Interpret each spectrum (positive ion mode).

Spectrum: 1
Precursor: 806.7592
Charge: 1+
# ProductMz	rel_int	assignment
57.0701	0.151	C4H9+
67.0542	0.133	C5H7+
69.0699	0.152	C5H9+
71.0854	0.193	C5H11+
81.0697	0.320	C6H9+
83.0855	0.215	C6H11+
85.1012	0.174	C6H13+
95.0854	0.391	C7H11+
97.1010	0.226	C7H13+
109.1011	0.157	C8H13+
123.1160	0.137	C9H15+
240.2682	0.247	C16H34N+
535.4692	0.139	C34H63O4+
549.4868	1.000	C35H65O4+
Composition C51H100NO5+; not identified further. Class: Glycerolipids. (p = 0.99). It comes off at 1583 s. Collision energy 30.

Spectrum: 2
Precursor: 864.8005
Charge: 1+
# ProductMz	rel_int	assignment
67.0542	0.195	C5H7+
69.0698	0.219	C5H9+
71.0853	0.297	C5H11+
81.0696	0.409	C6H9+
83.0853	0.370	C6H11+
85.1010	0.214	C6H13+
95.0853	0.547	C7H11+
97.1010	0.271	C7H13+
109.1009	0.325	C8H13+
123.1164	0.161	C9H15+
265.2516	0.136	C18H33O+
565.5168	0.806	C36H69O4+
577.5194	1.000	C37H69O4+
591.5323	0.933	C38H71O4+
[M+NH4]+ of TG 51:1, C54H102O6 (rule-based lipid annotation). Only the total of carbons and double bonds is known. It comes off at 1584 s. Collision energy 30.

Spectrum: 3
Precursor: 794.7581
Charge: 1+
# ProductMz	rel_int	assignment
57.0336	0.422	C3H5O+
57.0700	1.000	C4H9+
69.0698	0.090	C5H9+
71.0853	0.956	C5H11+
81.0696	0.144	C6H9+
83.0852	0.129	C6H11+
85.1011	0.721	C6H13+
92.0100	0.260
95.0857	0.112	C7H11+
502.4482	0.094
521.4921	0.127	C34H65O3+
523.5029	0.213
535.4854	0.088
549.4859	0.098
Ion C50H100NO5+, likely [M+NH4]+ of C50H96O5; structure open. Class: Glycerolipids. (p = 0.98). It comes off at 1584 s. Collision energy 30.

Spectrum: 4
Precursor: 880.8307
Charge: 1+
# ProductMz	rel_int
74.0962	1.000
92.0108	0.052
Composition C55H110NO6+; not identified further. (p = 0.92). It comes off at 1585 s. Collision energy 30.

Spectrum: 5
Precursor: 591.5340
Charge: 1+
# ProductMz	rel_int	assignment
55.0543	0.281	C4H7+
57.0700	0.518	C4H9+
67.0542	0.388	C5H7+
69.0699	0.554	C5H9+
71.0854	0.404	C5H11+
81.0697	0.690	C6H9+
83.0853	0.616	C6H11+
85.1010	0.243	C6H13+
92.0108	0.206
95.0854	1.000	C7H11+
97.1012	0.470	C7H13+
109.1010	0.497	C8H13+
121.1011	0.234	C9H13+
591.5328	0.870	C38H71O4+ precursor
Composition C38H71O4+; not identified further. Class: Glycerolipids. (p = 1.00). It comes off at 1587 s. Collision energy 30.

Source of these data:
Sample origin: Mus musculus
Instrument: Thermo Q Exactive Orbitrap
Preparation in this study: Modified Folch extraction (methanol/chloroform/water 5:5:2) with internal standards; UHPLC on Accucore C30 column, Q Exactive Orbitrap, positive mode, full MS 200-2000 m/z with data-dependent MS2.
This injection: strain: 3T3-L1; genotype: wild type; treatment: branched-chain fatty acid mix (iso-FA 16:0, iso-FA 17:0, anteiso-FA 17:0); dose: 100 uM; time: 96 h; material: differentiated adipocytes (cultured cells)
Data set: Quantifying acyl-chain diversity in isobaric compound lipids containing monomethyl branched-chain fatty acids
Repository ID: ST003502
